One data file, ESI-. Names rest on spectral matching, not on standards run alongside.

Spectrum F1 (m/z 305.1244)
97.0658	999	C6H9O-
159.0662	799	C7H11O4-
305.1245	475	precursor
163.0610	134	C6H11O5-
95.0500	114	C6H7O-
115.0763	94	C6H11O2-
Result: Composition C13H21O8-; not identified further.

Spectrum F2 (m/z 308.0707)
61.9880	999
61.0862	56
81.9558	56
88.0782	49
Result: Composition C13H14N3O4S-; not identified further.

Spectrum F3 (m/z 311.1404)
311.1407	999	precursor
71.0247	494	C2H3N2O-
91.0551	448	C7H7-
175.0875	387	C10H11N2O-
164.0719	316	C9H10NO2-
147.0455	305	C9H7O2-
163.0872	142	C9H11N2O-
146.0613	75	C9H8NO-
144.1059	28
84.9046	23
Result: Composition C18H19N2O3-; not identified further. Likely class: Carboxylic acids and derivatives.

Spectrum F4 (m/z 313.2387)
313.2390	999	precursor
59.0132	991	C2H3O2-
185.0069	512
295.2283	118	C18H31O3- (H2O lost)
184.0154	102
186.0148	52
267.2343	50
183.0122	47
75.0086	44	C2H3O3-
Result: Composition C18H33O4-; not identified further.

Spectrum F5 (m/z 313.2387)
59.0134	999	C2H3O2-
313.2393	291	precursor
197.1907	48	C13H25O-
185.0079	43
251.2379	42	C17H31O- (CH2O3 lost)
75.0083	41	C2H3O3-
Result: Composition C18H33O4-; not identified further.

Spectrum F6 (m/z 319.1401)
111.0817	999	C7H11O-
173.0818	765	C8H13O4-
319.1400	342	precursor
83.0500	158	C5H7O-
101.0241	105	C4H5O3-
57.0339	103	C3H5O-
163.0609	83	C6H11O5-
81.0342	57	C5H5O-
109.0656	43	C7H9O-
59.0132	41	C2H3O2-
Result: Composition C14H23O8-; not identified further.

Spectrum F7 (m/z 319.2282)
115.0401	999	C5H7O3-
59.0134	451	C2H3O2-
319.2273	314	precursor
257.2281	293	C19H29- (CH2O3 lost)
203.1803	251	C15H23-
303.1044	247
301.2176	198	C20H29O2- (H2O lost)
Result: C20H32O3, seen as [M-H]-: FA 20:4;O. The places of the oxygens and of any double bond are not determined. Compound class: fatty acid. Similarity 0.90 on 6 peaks.

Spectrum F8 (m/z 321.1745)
80.9651	999	HO3S-
321.1755	123	precursor
69.0884	52
71.0137	41	C3H3O2-
Result: C15H29O5S-; most likely C15H30O5S as [M-H]-. No structure assigned. Likely class: Fatty Acyls.
Chance of each structure for C15H30O5S [M-H]-: 0.48 3-dodecoxy-3-oxopropane-1-sulfonic acid, CCCCCCCCCCCCOC(=O)CCS(=O)(=O)O; 0.52 other
